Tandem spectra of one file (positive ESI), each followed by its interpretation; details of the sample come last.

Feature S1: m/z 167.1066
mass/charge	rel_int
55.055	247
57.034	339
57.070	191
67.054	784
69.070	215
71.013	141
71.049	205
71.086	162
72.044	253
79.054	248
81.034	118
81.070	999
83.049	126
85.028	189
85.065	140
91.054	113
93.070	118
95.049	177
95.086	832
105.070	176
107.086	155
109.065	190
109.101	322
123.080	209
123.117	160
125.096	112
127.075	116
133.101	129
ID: Ion formula C10H15O2+; adduct and structure open. (p = 0.97). Elutes at 8 s.
Assigned peaks: 127.075 C7H11O2+ loss of C3H4 | 125.096 C8H13O+ loss of C2H2O | 123.117 C9H15+ loss of CO2 | 123.080 C8H11O+ loss of C2H4O | 109.101 C8H13+ loss of C2H2O2 | 109.065 C7H9O+ loss of C3H6O | 107.086 C8H11+ loss of C2H4O2 | 105.070 C8H9+ loss of C2H6O2 | 95.086 C7H11+ loss of C3H4O2 | 95.049 C6H7O+ loss of C4H8O | 93.070 C7H9+ loss of C3H6O2 | 91.054 C7H7+ loss of C3H8O2 | 85.065 C5H9O+ loss of C5H6O | 85.028 C4H5O2+ loss of C6H10 | 83.049 C5H7O+ loss of C5H8O | 81.070 C6H9+ loss of C4H6O2 | 81.034 C5H5O+ loss of C5H10O | 79.054 C6H7+ loss of C4H8O2 | 71.086 C5H11+ loss of C5H4O2 | 71.049 C4H7O+ loss of C6H8O | 71.013 C3H3O2+ loss of C7H12 | 69.070 C5H9+ loss of C5H6O2 | 67.054 C5H7+ loss of C5H8O2 | 57.070 C4H9+ loss of C6H6O2 | 57.034 C3H5O+ loss of C7H10O | 55.055 C4H7+ loss of C6H8O2

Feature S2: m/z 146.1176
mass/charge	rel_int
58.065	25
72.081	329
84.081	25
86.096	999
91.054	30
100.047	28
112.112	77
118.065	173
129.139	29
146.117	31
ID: Ion formula C7H16NO2+; adduct and structure open. (p = 1.00). Elutes at 58 s.
Assigned peaks: 146.117 C7H16NO2+ precursor | 86.096 C5H12N+ loss of C2H4O2 | 72.081 C4H10N+ loss of C3H6O2

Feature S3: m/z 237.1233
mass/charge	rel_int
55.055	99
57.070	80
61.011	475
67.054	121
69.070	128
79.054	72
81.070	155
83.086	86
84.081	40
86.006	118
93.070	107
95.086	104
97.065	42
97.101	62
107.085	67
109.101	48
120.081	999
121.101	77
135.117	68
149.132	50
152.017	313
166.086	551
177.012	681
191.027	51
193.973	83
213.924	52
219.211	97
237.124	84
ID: C12H17N2O3+; most likely C12H16N2O3 as [M+H]+. No structure assigned. (p = 0.95). Elutes at 67 s.
Assigned peaks: 237.124 C12H17N2O3+ precursor | 166.086 C9H12NO2+ loss of C3H5NO | 149.132 C11H17+ loss of CN2O3 | 135.117 C10H15+ loss of C2H2N2O3 | 121.101 C9H13+ loss of C3H4N2O3 | 120.081 C8H10N+ loss of C4H7NO3 | 109.101 C8H13+ loss of C4H4N2O3 | 107.085 C8H11+ loss of C4H6N2O3 | 97.101 C7H13+ loss of C5H4N2O3 | 97.065 C6H9O+ loss of C6H8N2O2 | 95.086 C7H11+ loss of C5H6N2O3 | 93.070 C7H9+ loss of C5H8N2O3 | 83.086 C6H11+ loss of C6H6N2O3 | 81.070 C6H9+ loss of C6H8N2O3 | 79.054 C6H7+ loss of C6H10N2O3 | 69.070 C5H9+ loss of C7H8N2O3 | 67.054 C5H7+ loss of C7H10N2O3 | 57.070 C4H9+ loss of C8H8N2O3 | 55.055 C4H7+ loss of C8H10N2O3
Chance of each structure for C12H16N2O3 [M+H]+: Ala-phe, CC(N)C(=O)NC(Cc1ccccc1)C(=O)O 0.26 | beta-Ala-Phe, NCCC(=O)NC(Cc1ccccc1)C(=O)O 0.04 | other 0.70

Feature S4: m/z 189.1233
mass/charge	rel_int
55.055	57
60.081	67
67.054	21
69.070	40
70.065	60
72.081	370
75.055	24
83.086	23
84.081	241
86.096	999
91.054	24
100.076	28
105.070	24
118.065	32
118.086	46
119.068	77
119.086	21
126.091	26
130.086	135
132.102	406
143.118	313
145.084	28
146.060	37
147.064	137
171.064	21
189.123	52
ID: C8H17N2O3+; most likely C8H16N2O3 as [M+H]+. No structure assigned. Class: Carboxylic acids and derivatives. (p = 0.97). Elutes at 34 s.
Assigned peaks: 189.123 C8H17N2O3+ precursor | 143.118 C7H15N2O+ loss of CH2O2 | 132.102 C6H14NO2+ loss of C2H3NO | 130.086 C6H12NO2+ loss of C2H5NO | 118.086 C5H12NO2+ loss of C3H5NO | 86.096 C5H12N+ loss of C3H5NO3 | 84.081 C5H10N+ loss of C3H7NO3 | 72.081 C4H10N+ loss of C4H7NO3 | 70.065 C4H8N+ loss of C4H9NO3 | 69.070 C5H9+ loss of C3H8N2O3 | 60.081 C3H10N+ loss of C5H7NO3 | 55.055 C4H7+ loss of C4H10N2O3
Chance of each structure for C8H16N2O3 [M+H]+: Gly-Ile, CCC(C)C(NC(=O)CN)C(=O)O 0.18 | Gly-Leu, CC(C)CC(NC(=O)CN)C(=O)O 0.06 | other 0.76

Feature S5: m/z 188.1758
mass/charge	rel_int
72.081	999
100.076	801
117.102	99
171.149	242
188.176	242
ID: [M+H]+, C9H21N3O, CC(=O)NCCCNCCCCN, N1-Acetylspermidine [level 2]. Elutes at 17 s.
Assigned peaks: 188.176 C9H22N3O+ precursor | 171.149 C9H19N2O+ loss of NH3 | 117.102 C5H13N2O+ loss of C4H9N | 100.076 C5H10NO+ loss of C4H12N2 | 72.081 C4H10N+ loss of C5H12N2O

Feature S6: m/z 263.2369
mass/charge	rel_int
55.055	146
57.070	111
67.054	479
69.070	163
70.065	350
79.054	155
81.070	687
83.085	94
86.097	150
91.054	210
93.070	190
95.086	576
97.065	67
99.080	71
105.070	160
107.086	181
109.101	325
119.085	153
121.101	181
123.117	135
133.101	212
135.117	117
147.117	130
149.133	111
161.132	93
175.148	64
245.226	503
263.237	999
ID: C18H32O2, seen as [M+H-H2O]+: FA 18:2. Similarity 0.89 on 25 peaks. Elutes at 68 s.
Assigned peaks: 263.237 C18H31O+ precursor | 175.148 C13H19+ loss of C5H12O | 161.132 C12H17+ loss of C6H14O | 149.133 C11H17+ loss of C7H14O | 147.117 C11H15+ loss of C7H16O | 135.117 C10H15+ loss of C8H16O | 133.101 C10H13+ loss of C8H18O | 123.117 C9H15+ loss of C9H16O | 121.101 C9H13+ loss of C9H18O | 119.085 C9H11+ loss of C9H20O | 109.101 C8H13+ loss of C10H18O | 107.086 C8H11+ loss of C10H20O | 105.070 C8H9+ loss of C10H22O | 99.080 C6H11O+ loss of C12H20 | 97.065 C6H9O+ loss of C12H22 | 95.086 C7H11+ loss of C11H20O | 93.070 C7H9+ loss of C11H22O | 91.054 C7H7+ loss of C11H24O | 83.085 C6H11+ loss of C12H20O | 81.070 C6H9+ loss of C12H22O | 79.054 C6H7+ loss of C12H24O | 69.070 C5H9+ loss of C13H22O | 67.054 C5H7+ loss of C13H24O | 57.070 C4H9+ | 55.055 C4H7+

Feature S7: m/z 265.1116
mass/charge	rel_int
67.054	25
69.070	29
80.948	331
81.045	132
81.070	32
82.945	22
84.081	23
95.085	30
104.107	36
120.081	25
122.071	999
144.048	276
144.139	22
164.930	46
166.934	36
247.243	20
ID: Ion formula C12H17N4OS+; adduct and structure open. Class: Diazines. (p = 1.00). Elutes at 22 s.
Assigned peaks: 144.048 C6H10NOS+ loss of C6H7N3 | 122.071 C6H8N3+ loss of C6H9NOS | 81.045 C4H5N2+ loss of C8H12N2OS

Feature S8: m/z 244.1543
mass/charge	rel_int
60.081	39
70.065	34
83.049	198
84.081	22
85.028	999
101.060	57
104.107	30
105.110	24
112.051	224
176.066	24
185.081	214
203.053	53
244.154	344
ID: Lipid CAR 5:1 (C12H22NO4, [M]+), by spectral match. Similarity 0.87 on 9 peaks. Elutes at 20 s.
Assigned peaks: 244.154 C12H22NO4+ precursor | 185.081 C9H13O4+ loss of C3H9N | 101.060 C5H9O2+ loss of C7H13NO2 | 85.028 C4H5O2+ loss of C8H17NO2 | 84.081 C5H10N+ loss of C7H12O4 | 83.049 C5H7O+ loss of C7H15NO3 | 60.081 C3H10N+ loss of C9H12O4

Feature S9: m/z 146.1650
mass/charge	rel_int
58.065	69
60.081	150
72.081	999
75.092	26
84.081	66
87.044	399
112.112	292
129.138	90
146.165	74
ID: [M+H]+ of spermidine (C7H19N3); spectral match. NCCCCNCCCN. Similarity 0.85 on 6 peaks. Elutes at 15 s.
Assigned peaks: 146.165 C7H20N3+ precursor | 129.138 C7H17N2+ loss of NH3 | 75.092 C3H11N2+ loss of C4H9N | 72.081 C4H10N+ loss of C3H10N2 | 58.065 C3H8N+ loss of C4H12N2

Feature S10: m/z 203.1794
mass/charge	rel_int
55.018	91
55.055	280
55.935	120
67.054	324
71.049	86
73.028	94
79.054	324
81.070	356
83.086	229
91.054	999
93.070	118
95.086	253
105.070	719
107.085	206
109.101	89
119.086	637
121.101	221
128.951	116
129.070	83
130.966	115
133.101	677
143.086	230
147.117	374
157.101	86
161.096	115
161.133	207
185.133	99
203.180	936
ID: Ion formula C15H23+; adduct and structure open. (p = 1.00). Elutes at 10 s.
Assigned peaks: 203.180 C15H23+ precursor | 161.133 C12H17+ loss of C3H6 | 147.117 C11H15+ loss of C4H8 | 133.101 C10H13+ loss of C5H10 | 121.101 C9H13+ loss of C6H10 | 119.086 C9H11+ loss of C6H12 | 109.101 C8H13+ loss of C7H10 | 107.085 C8H11+ loss of C7H12 | 105.070 C8H9+ loss of C7H14 | 95.086 C7H11+ loss of C8H12 | 93.070 C7H9+ loss of C8H14 | 91.054 C7H7+ loss of C8H16 | 83.086 C6H11+ loss of C9H12 | 81.070 C6H9+ loss of C9H14 | 79.054 C6H7+ loss of C9H16 | 67.054 C5H7+ loss of C10H16 | 55.055 C4H7+ loss of C11H16

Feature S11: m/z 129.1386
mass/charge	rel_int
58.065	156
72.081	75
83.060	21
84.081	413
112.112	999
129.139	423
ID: Ion formula C7H17N2+; adduct and structure open. May be an in-source fragment. (p = 1.00). Elutes at 19 s.
Assigned peaks: 129.139 C7H17N2+ precursor | 112.112 C7H14N+ loss of NH3 | 84.081 C5H10N+ loss of C2H7N | 72.081 C4H10N+ loss of C3H7N | 58.065 C3H8N+ loss of C4H9N

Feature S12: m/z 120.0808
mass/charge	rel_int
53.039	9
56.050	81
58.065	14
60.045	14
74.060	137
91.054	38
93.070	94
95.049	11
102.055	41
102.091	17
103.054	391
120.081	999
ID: Ion formula C8H10N+; adduct and structure open. (p = 1.00). Elutes at 25 s.
Assigned peaks: 120.081 C8H10N+ precursor | 103.054 C8H7+ loss of NH3 | 93.070 C7H9+ loss of HCN | 91.054 C7H7+ loss of CH3N | 56.050 C3H6N+ loss of C5H4

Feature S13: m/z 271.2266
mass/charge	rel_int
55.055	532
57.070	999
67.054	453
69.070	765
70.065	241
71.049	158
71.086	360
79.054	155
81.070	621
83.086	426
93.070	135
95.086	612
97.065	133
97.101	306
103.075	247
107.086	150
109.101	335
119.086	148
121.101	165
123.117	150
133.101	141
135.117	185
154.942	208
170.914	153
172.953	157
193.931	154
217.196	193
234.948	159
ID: The ion is best explained as C16H31O3+. Elutes at 38 s.
Assigned peaks: 217.196 C16H25+ loss of 3 H2O | 135.117 C10H15+ loss of C6H16O3 | 133.101 C10H13+ loss of C6H18O3 | 123.117 C9H15+ loss of C7H16O3 | 121.101 C9H13+ loss of C7H18O3 | 119.086 C9H11+ loss of C7H20O3 | 109.101 C8H13+ loss of C8H18O3 | 107.086 C8H11+ loss of C8H20O3 | 103.075 C5H11O2+ loss of C11H20O | 97.101 C7H13+ loss of C9H18O3 | 97.065 C6H9O+ loss of C10H22O2 | 95.086 C7H11+ loss of C9H20O3 | 93.070 C7H9+ loss of C9H22O3 | 83.086 C6H11+ loss of C10H20O3 | 81.070 C6H9+ loss of C10H22O3 | 79.054 C6H7+ loss of C10H24O3 | 71.086 C5H11+ | 71.049 C4H7O+ | 69.070 C5H9+ | 67.054 C5H7+ | 57.070 C4H9+ | 55.055 C4H7+

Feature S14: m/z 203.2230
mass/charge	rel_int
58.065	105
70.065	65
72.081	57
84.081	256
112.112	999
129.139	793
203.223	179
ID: Putatively Spermine (C10H26N4, [M+H]+): NCCCNCCCCNCCCN. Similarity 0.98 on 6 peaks. Elutes at 21 s.
Assigned peaks: 203.223 C10H27N4+ precursor | 129.139 C7H17N2+ loss of C3H10N2 | 84.081 C5H10N+ loss of C5H17N3 | 72.081 C4H10N+ loss of C6H17N3 | 70.065 C4H8N+ loss of C6H19N3 | 58.065 C3H8N+ loss of C7H19N3

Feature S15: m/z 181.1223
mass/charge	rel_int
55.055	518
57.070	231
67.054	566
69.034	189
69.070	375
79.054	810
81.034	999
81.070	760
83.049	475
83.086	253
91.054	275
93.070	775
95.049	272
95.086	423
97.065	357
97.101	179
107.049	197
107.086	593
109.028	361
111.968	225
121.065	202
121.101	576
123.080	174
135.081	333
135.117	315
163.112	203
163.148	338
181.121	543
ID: Ion formula C11H17O2+; adduct and structure open. (p = 0.99). Elutes at 8 s.
Assigned peaks: 181.121 C11H17O2+ precursor | 163.112 C11H15O+ loss of H2O | 135.117 C10H15+ loss of CH2O2 | 135.081 C9H11O+ loss of C2H6O | 123.080 C8H11O+ loss of C3H6O | 121.101 C9H13+ loss of C2H4O2 | 121.065 C8H9O+ loss of C3H8O | 109.028 C6H5O2+ loss of C5H12 | 107.086 C8H11+ loss of C3H6O2 | 107.049 C7H7O+ loss of C4H10O | 97.101 C7H13+ loss of C4H4O2 | 97.065 C6H9O+ loss of C5H8O | 95.086 C7H11+ loss of C4H6O2 | 95.049 C6H7O+ loss of C5H10O | 93.070 C7H9+ loss of C4H8O2 | 91.054 C7H7+ loss of C4H10O2 | 83.086 C6H11+ loss of C5H6O2 | 83.049 C5H7O+ loss of C6H10O | 81.070 C6H9+ loss of C5H8O2 | 81.034 C5H5O+ loss of C6H12O | 79.054 C6H7+ loss of C5H10O2 | 69.070 C5H9+ loss of C6H8O2 | 69.034 C4H5O+ loss of C7H12O | 67.054 C5H7+ loss of C6H10O2 | 57.070 C4H9+ loss of C7H8O2 | 55.055 C4H7+ loss of C7H10O2

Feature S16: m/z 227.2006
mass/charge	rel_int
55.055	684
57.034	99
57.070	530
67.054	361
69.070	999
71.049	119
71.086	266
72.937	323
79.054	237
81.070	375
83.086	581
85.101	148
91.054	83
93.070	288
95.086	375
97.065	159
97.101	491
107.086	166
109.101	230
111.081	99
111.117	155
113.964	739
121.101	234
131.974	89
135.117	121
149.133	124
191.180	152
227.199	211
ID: C14H27O2+; most likely C14H26O2 as [M+H]+. No structure assigned. (p = 0.79). Elutes at 6 s.
Assigned peaks: 227.199 C14H27O2+ precursor | 191.180 C14H23+ loss of 2 H2O | 149.133 C11H17+ loss of C3H10O2 | 121.101 C9H13+ loss of C5H14O2 | 111.117 C8H15+ loss of C6H12O2 | 111.081 C7H11O+ loss of C7H16O | 109.101 C8H13+ loss of C6H14O2 | 107.086 C8H11+ loss of C6H16O2 | 97.101 C7H13+ loss of C7H14O2 | 97.065 C6H9O+ loss of C8H18O | 95.086 C7H11+ loss of C7H16O2 | 93.070 C7H9+ loss of C7H18O2 | 91.054 C7H7+ loss of C7H20O2 | 85.101 C6H13+ loss of C8H14O2 | 83.086 C6H11+ loss of C8H16O2 | 81.070 C6H9+ loss of C8H18O2 | 79.054 C6H7+ loss of C8H20O2 | 71.086 C5H11+ loss of C9H16O2 | 71.049 C4H7O+ loss of C10H20O | 69.070 C5H9+ loss of C9H18O2 | 67.054 C5H7+ loss of C9H20O2 | 57.070 C4H9+ loss of C10H18O2 | 57.034 C3H5O+ loss of C11H22O | 55.055 C4H7+ loss of C10H20O2

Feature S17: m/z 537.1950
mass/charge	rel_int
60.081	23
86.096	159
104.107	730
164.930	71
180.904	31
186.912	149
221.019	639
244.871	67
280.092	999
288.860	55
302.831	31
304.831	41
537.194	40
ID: Ion formula C16H40N2NaO12P2+; adduct and structure open. (p = 0.97). Elutes at 15 s.
Assigned peaks: 537.194 C16H40N2NaO12P2+ precursor | 280.092 C8H20NNaO6P+ | 104.107 C5H14NO+ | 86.096 C5H12N+

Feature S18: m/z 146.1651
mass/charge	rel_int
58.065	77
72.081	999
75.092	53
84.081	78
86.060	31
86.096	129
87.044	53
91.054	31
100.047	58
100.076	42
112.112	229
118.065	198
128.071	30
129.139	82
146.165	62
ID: Best structure, with high confidence: spermidine, NCCCCNCCCN (C7H19N3, [M+H]+). (p = 0.97). Elutes at 36 s.
Assigned peaks: 146.165 C7H20N3+ precursor | 129.139 C7H17N2+ loss of NH3 | 86.096 C5H12N+ loss of C2H8N2 | 75.092 C3H11N2+ loss of C4H9N | 72.081 C4H10N+ loss of C3H10N2 | 58.065 C3H8N+ loss of C4H12N2
Chance of each structure for C7H19N3 [M+H]+: spermidine, NCCCCNCCCN 0.97 | other 0.03

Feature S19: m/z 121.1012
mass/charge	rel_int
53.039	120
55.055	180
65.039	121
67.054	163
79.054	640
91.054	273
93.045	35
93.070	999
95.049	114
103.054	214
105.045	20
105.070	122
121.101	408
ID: Ion formula C9H13+; adduct and structure open. (p = 1.00). Elutes at 11 s.
Assigned peaks: 121.101 C9H13+ precursor | 105.070 C8H9+ loss of CH4 | 93.070 C7H9+ loss of C2H4 | 91.054 C7H7+ loss of C2H6 | 79.054 C6H7+ loss of C3H6 | 67.054 C5H7+ loss of C4H6 | 65.039 C5H5+ loss of C4H8 | 55.055 C4H7+ loss of C5H6 | 53.039 C4H5+ loss of C5H8

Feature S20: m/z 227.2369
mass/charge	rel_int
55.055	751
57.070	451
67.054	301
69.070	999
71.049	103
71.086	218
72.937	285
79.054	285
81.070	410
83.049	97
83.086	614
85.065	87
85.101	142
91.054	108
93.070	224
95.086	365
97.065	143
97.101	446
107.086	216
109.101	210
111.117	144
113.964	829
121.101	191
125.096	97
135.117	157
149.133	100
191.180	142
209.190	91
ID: C15H31O+; most likely C15H30O as [M+H]+. No structure assigned. (p = 0.94). Elutes at 5 s.
Assigned peaks: 111.117 C8H15+ loss of C7H16O | 109.101 C8H13+ loss of C7H18O | 97.101 C7H13+ loss of C8H18O | 95.086 C7H11+ loss of C8H20O | 85.101 C6H13+ loss of C9H18O | 85.065 C5H9O+ loss of C10H22 | 83.086 C6H11+ loss of C9H20O | 81.070 C6H9+ loss of C9H22O | 71.086 C5H11+ loss of C10H20O | 71.049 C4H7O+ loss of C11H24 | 69.070 C5H9+ loss of C10H22O | 67.054 C5H7+ loss of C10H24O | 57.070 C4H9+ loss of C11H22O | 55.055 C4H7+ loss of C11H24O

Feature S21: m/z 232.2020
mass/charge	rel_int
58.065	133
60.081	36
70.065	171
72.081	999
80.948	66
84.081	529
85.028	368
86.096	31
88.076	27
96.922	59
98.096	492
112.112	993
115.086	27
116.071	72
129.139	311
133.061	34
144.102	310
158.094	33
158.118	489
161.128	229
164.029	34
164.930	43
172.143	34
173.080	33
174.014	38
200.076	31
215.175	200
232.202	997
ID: Level 3: related to the [M+H]+ ion of spermidine-C5:0, CCCCC(=O)NCCCCNCCCN, with +O -CH2 (+1.9793 Da). (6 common, 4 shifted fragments) That gives C11H25N3O2 ([M+H]+). The link is tentative. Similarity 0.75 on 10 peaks. Elutes at 19 s.
Assigned peaks: 232.202 C11H26N3O2+ precursor | 215.175 C11H23N2O2+ loss of NH3 | 158.118 C8H16NO2+ loss of C3H10N2 | 144.102 C7H14NO2+ loss of C4H12N2 | 129.139 C7H17N2+ loss of C4H9NO2 | 116.071 C5H10NO2+ loss of C6H16N2 | 112.112 C7H14N+ loss of C4H12N2O2 | 84.081 C5H10N+ loss of C6H16N2O2 | 72.081 C4H10N+ loss of C7H16N2O2 | 70.065 C4H8N+ loss of C7H18N2O2 | 58.065 C3H8N+ loss of C8H18N2O2

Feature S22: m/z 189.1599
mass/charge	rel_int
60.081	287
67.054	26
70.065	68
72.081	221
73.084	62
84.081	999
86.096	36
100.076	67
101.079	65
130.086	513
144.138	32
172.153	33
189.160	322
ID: Ion formula C9H21N2O2+; adduct and structure open. (p = 1.00). Elutes at 16 s.
Assigned peaks: 189.160 C9H21N2O2+ precursor | 130.086 C6H12NO2+ loss of C3H9N | 100.076 C5H10NO+ loss of C4H11NO | 84.081 C5H10N+ loss of C4H11NO2 | 72.081 C4H10N+ loss of C5H11NO2 | 70.065 C4H8N+ loss of C5H13NO2 | 60.081 C3H10N+ loss of C6H11NO2

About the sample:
Species: Mus musculus
Mass spectrometer: Q Exactive
Preparation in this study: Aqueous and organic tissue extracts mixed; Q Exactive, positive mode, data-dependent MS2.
Extract: aqueous and organic extracts mixed
Method: Q Exactive, positive mode, ddMS2
Material: oesophagus tissue
Title: Mice GIMap Oesophagus Positive
Repository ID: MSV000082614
